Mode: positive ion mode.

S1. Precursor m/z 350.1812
83.0493:5 C5H7O+, 87.0443:5 C4H7O2+, 101.0598:17 C5H9O2+, 111.0441:33 C6H7O2+, 115.0390:17 C5H7O3+, 129.0547:42, 147.0653:31 C6H11O4+, 183.1019:11 C10H15O3+, 187.0967:39 C9H15O4+, 201.1122:100 C10H17O4+, 315.1591:13, 332.1518:4, 332.1883:5, 333.1333:6, 333.1701:11
Which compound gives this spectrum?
C15H28NO8+; most likely C15H24O8 as [M+NH4]+. No structure assigned. Eluted at 375 s.

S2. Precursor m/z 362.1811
85.0285:9 C4H5O2+, 111.0441:7 C6H7O2+, 127.0390:7 C6H7O3+, 145.0496:100 C6H9O4+, 199.0966:27 C10H15O4+, 202.1227:13 C13H16NO+, 217.1073:19 C10H17O5+, 291.1965:4, 309.1336:8 C16H21O6+, 327.1446:5 C16H23O7+, 345.1551:9 C16H25O8+
What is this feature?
C16H28NO8+; most likely C16H24O8 as [M+NH4]+. No structure assigned. Eluted at 376 s.

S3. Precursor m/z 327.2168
79.0544:6 C6H7+, 81.0701:11 C6H9+, 85.0286:21 C4H5O2+, 93.0700:8 C7H9+, 95.0492:8 C6H7O+, 95.0856:9 C7H11+, 99.0441:9 C5H7O2+, 99.0805:8 C6H11O+, 105.0700:6 C8H9+, 107.0492:6 C7H7O+, 107.0856:9 C8H11+, 109.0649:31 C7H9O+, 109.1012:7 C8H13+, 111.0442:13 C6H7O2+, 119.0855:9 C9H11+, 121.0648:8 C8H9O+, 121.1013:8 C9H13+, 123.0805:21 C8H11O+, 125.0962:8 C8H13O+, 127.0391:7 C6H7O3+, 131.0858:9 C10H11+, 133.1013:7 C10H13+, 135.0806:9 C9H11O+, 145.0497:100 C6H9O4+, 145.1012:9 C11H13+, 147.0806:7 C10H11O+, 149.0963:18 C10H13O+, 157.1013:7 C12H13+, 159.1172:7 C12H15+, 161.0961:6 C11H13O+, 163.1119:7 C11H15O+, 175.1119:6 C12H15O+, 199.0965:9 C10H15O4+, 219.1382:9, 273.1851:20 C18H25O2+, 291.1956:74 C18H27O3+
Identity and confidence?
The ion is C18H31O5+. Eluted at 376 s.

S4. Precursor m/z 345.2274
81.0701:6 C6H9+, 85.0285:13 C4H5O2+, 93.0699:4 C7H9+, 95.0492:6 C6H7O+, 99.0441:5 C5H7O2+, 109.0649:18 C7H9O+, 111.0441:8 C6H7O2+, 121.1012:4 C9H13+, 123.0805:12 C8H11O+, 127.0390:7 C6H7O3+, 127.0754:4 C7H11O2+, 145.0496:100 C6H9O4+, 149.0962:5 C10H13O+, 155.0705:4 C8H11O3+, 199.0965:19 C10H15O4+, 217.1072:10 C10H17O5+, 237.1473:5, 273.1851:10 C18H25O2+, 291.1956:40 C18H27O3+
Identity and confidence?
C18H33O6+; most likely C18H32O6 as [M+H]+. No structure assigned. Eluted at 378 s.

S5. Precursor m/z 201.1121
83.0493:22 C5H7O+, 101.0598:100 C5H9O2+, 111.0441:94 C6H7O2+, 129.0546:41, 147.0652:10 C6H11O4+, 183.1017:5 C10H15O3+, 201.1122:6 precursor
Which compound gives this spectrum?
The ion is C10H17O4+. May be an in-source fragment. Eluted at 379 s.

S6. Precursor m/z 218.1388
83.0493:12 C5H7O+, 101.0598:77 C5H9O2+, 111.0441:100 C6H7O2+, 129.0546:78, 147.0652:34 C6H11O4+, 183.1017:4 C10H15O3+, 201.1122:35 C10H17O4+
What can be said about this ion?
The ion is C10H20NO4+. Eluted at 379 s.

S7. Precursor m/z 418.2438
83.0493:5 C5H7O+, 101.0598:21 C5H9O2+, 111.0441:47 C6H7O2+, 129.0546:55, 147.0652:30 C6H11O4+, 183.1017:27 C10H15O3+, 201.1122:100 C10H17O4+, 255.1592:6 C14H23O4+, 329.1597:11, 401.2173:26 C20H33O8+
Best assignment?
[M+NH4]+ of C20H32O8. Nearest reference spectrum (AA-BD)2 cylic, O=C1CCCCC(=O)OCCCCOC(=O)CCCCC(=O)OCCCCO1; the fit is partial, so an isomer is as likely. Eluted at 379 s.

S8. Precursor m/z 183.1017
81.0701:7 C6H9+, 83.0493:32 C5H7O+, 95.0856:7 C7H11+, 101.0598:40 C5H9O2+, 107.0857:6 C8H11+, 109.1013:4 C8H13+, 111.0442:100 C6H7O2+, 113.9638:6, 119.0857:6 C9H11+, 123.0805:9 C8H11O+, 129.0547:78, 137.0962:7 C9H13O+, 147.0654:6, 151.0754:5 C9H11O2+, 165.0914:8 C10H13O2+, 183.1018:22 precursor
What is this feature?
The ion is C10H15O3+. May be an in-source fragment. Eluted at 380 s.

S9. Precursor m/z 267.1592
141.0547:5 C7H9O3+, 151.0755:14 C9H11O2+, 165.0912:5 C10H13O2+, 189.1275:5 C13H17O+, 207.1381:100 C13H19O2+, 221.1538:10 C14H21O2+, 231.1382:13 C15H19O2+, 249.1487:33 C15H21O3+, 267.1590:9 precursor
Identity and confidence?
The ion is C15H23O4+. Eluted at 381 s.

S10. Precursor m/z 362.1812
85.0285:9 C4H5O2+, 111.0440:7 C6H7O2+, 127.0389:8 C6H7O3+, 145.0495:100 C6H9O4+, 199.0964:28 C10H15O4+, 217.1071:19 C10H17O5+, 309.1333:9 C16H21O6+, 345.1544:7 C16H25O8+
What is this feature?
C16H28NO8+; most likely C16H24O8 as [M+NH4]+. No structure assigned. Eluted at 381 s.

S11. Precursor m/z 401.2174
83.0494:12 C5H7O+, 101.0598:40 C5H9O2+, 111.0441:78 C6H7O2+, 129.0547:77, 147.0653:44 C6H11O4+, 183.1018:33 C10H15O3+, 201.1123:100 C10H17O4+, 255.1589:6 C14H23O4+, 291.1955:6 C18H27O3+, 366.1627:5
Which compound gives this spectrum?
The ion is C20H33O8+. Likely class: Carboxylic acids and derivatives. Eluted at 381 s.

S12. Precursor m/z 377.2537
81.0701:19 C6H9+, 93.0700:12 C7H9+, 95.0492:16 C6H7O+, 95.0856:11 C7H11+, 97.1012:7 C7H13+, 99.0805:9 C6H11O+, 105.0699:7 C8H9+, 107.0856:12 C8H11+, 109.0649:46 C7H9O+, 111.0441:9 C6H7O2+, 119.0856:8 C9H11+, 121.0649:7 C8H9O+, 121.1013:14 C9H13+, 123.0805:54 C8H11O+, 125.0962:12 C8H13O+, 127.0755:8 C7H11O2+, 131.0856:10 C10H11+, 133.1013:7 C10H13+, 135.0806:8 C9H11O+, 139.1118:8 C9H15O+, 145.0497:23 C6H9O4+, 145.1013:11 C11H13+, 149.0962:25 C10H13O+, 159.1169:10 C12H15+, 161.0961:7 C11H13O+, 163.1119:8 C11H15O+, 177.1274:8 C12H17O+, 199.0964:8 C10H15O4+, 201.1276:7 C14H17O+, 219.1381:10, 221.1537:10, 251.1643:9, 255.1754:10, 273.1851:27 C18H25O2+, 291.1957:100 C18H27O3+, 305.2114:22 C19H29O3+
Identity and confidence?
C19H37O7+; most likely C19H36O7 as [M+H]+. No structure assigned. Likely class: Fatty Acyls. Eluted at 382 s.

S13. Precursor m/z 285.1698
151.0754:9 C9H11O2+, 207.1380:100 C13H19O2+, 221.1537:11 C14H21O2+, 231.1381:12 C15H19O2+, 249.1486:41 C15H21O3+, 267.1592:10 C15H23O4+
Annotation?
The ion is C15H25O5+. Eluted at 383 s.

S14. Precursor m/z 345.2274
79.0544:8 C6H7+, 81.0337:8 C5H5O+, 81.0700:34 C6H9+, 93.0699:11 C7H9+, 95.0491:31 C6H7O+, 95.0855:10 C7H11+, 97.0648:6 C6H9O+, 105.0699:7 C8H9+, 107.0855:8 C8H11+, 109.0648:74 C7H9O+, 119.0855:7 C9H11+, 121.0648:9 C8H9O+, 121.1012:11 C9H13+, 123.0804:46 C8H11O+, 131.0855:10 C10H11+, 133.1012:8 C10H13+, 135.0804:7 C9H11O+, 135.1168:11 C10H15+, 145.0496:11 C6H9O4+, 145.1012:9 C11H13+, 149.0962:8 C10H13O+, 149.1325:7 C11H17+, 153.0910:8 C9H13O2+, 159.1169:13 C12H15+, 161.0962:6 C11H13O+, 163.1118:6 C11H15O+, 177.1274:17 C12H17O+, 195.1379:17 C12H19O2+, 219.1380:7, 221.1536:8, 223.1329:9, 237.1478:25, 255.1744:7 C18H23O+, 273.1850:25 C18H25O2+, 291.1955:100 C18H27O3+, 309.2061:15 C18H29O4+
Best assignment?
C18H33O6+; most likely C18H32O6 as [M+H]+. No structure assigned. Eluted at 383 s.
Chance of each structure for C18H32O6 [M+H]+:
  delta14-9-PhytoF, CCC(O)C=CC(O)C1CC(O)C(CCCCCCCC(=O)O)O1: 0.08
  FA 18:2+4O, CCC(O)C1CC(O)C(C=CC(O)CCCCCCCC(=O)O)O1: 0.05
  delta14-10-PhytoF, CCC(O)C=CC1OC(C(O)CCCCCCCC(=O)O)CC1O: 0.04
  something else: 0.83

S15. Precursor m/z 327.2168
79.0545:13 C6H7+, 81.0701:48 C6H9+, 91.0542:9 C7H7+, 93.0699:19 C7H9+, 95.0492:16 C6H7O+, 95.0856:17 C7H11+, 97.0649:10 C6H9O+, 105.0700:12 C8H9+, 107.0492:9 C7H7O+, 107.0856:14 C8H11+, 109.0649:100 C7H9O+, 117.0699:8 C9H9+, 119.0856:12 C9H11+, 121.0648:10 C8H9O+, 121.1012:14 C9H13+, 123.0805:30 C8H11O+, 127.0754:10 C7H11O2+, 131.0856:15 C10H11+, 133.1013:11 C10H13+, 135.0805:9 C9H11O+, 135.1168:16 C10H15+, 145.0496:25 C6H9O4+, 145.1012:15 C11H13+, 149.0963:14 C10H13O+, 149.1326:10 C11H17+, 157.1013:8 C12H13+, 159.1170:18 C12H15+, 161.0962:8 C11H13O+, 163.1119:12 C11H15O+, 177.1275:16 C12H17O+, 195.1379:15 C12H19O2+, 205.1224:9, 223.1329:11 C13H19O3+, 273.1851:30 C18H25O2+, 291.1956:78 C18H27O3+, 309.2060:8 C18H29O4+
What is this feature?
C18H31O5+; most likely C18H30O5 as [M+H]+. No structure assigned. Eluted at 384 s.

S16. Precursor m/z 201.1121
83.0493:22 C5H7O+, 101.0598:100 C5H9O2+, 111.0441:88 C6H7O2+, 129.0546:45, 147.0652:13 C6H11O4+, 183.1016:4 C10H15O3+, 201.1121:6 precursor
Identity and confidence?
The ion is C10H17O4+. May be an in-source fragment. Eluted at 384 s.

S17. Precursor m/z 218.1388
83.0493:14 C5H7O+, 101.0598:89 C5H9O2+, 111.0441:100 C6H7O2+, 129.0546:100, 147.0652:65 C6H11O4+, 183.1017:6 C10H15O3+, 201.1122:46 C10H17O4+
What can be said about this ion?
The ion is C10H20NO4+. Eluted at 385 s.

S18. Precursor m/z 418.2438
83.0493:5 C5H7O+, 101.0598:20 C5H9O2+, 111.0441:49 C6H7O2+, 129.0547:54, 147.0652:29 C6H11O4+, 183.1017:26 C10H15O3+, 201.1122:100 C10H17O4+, 255.1593:6 C14H23O4+, 329.1599:10, 401.2173:28 C20H33O8+
What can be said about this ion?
Formula C20H32O8, ion [M+NH4]+. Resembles (AA-BD)2 cylic (O=C1CCCCC(=O)OCCCCOC(=O)CCCCC(=O)OCCCCO1) but not peak for peak; possibly an isomer. Eluted at 386 s.

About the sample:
Source given for the study: environmental samples
Mass spectrometer: Q Exactive
Study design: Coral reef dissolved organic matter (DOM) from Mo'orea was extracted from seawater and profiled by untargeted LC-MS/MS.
Method: Q Exactive LC-MS/MS, PPL extract
Material: seawater DOM (PPL extract)
Setting: coral reef, Mo'orea
Title: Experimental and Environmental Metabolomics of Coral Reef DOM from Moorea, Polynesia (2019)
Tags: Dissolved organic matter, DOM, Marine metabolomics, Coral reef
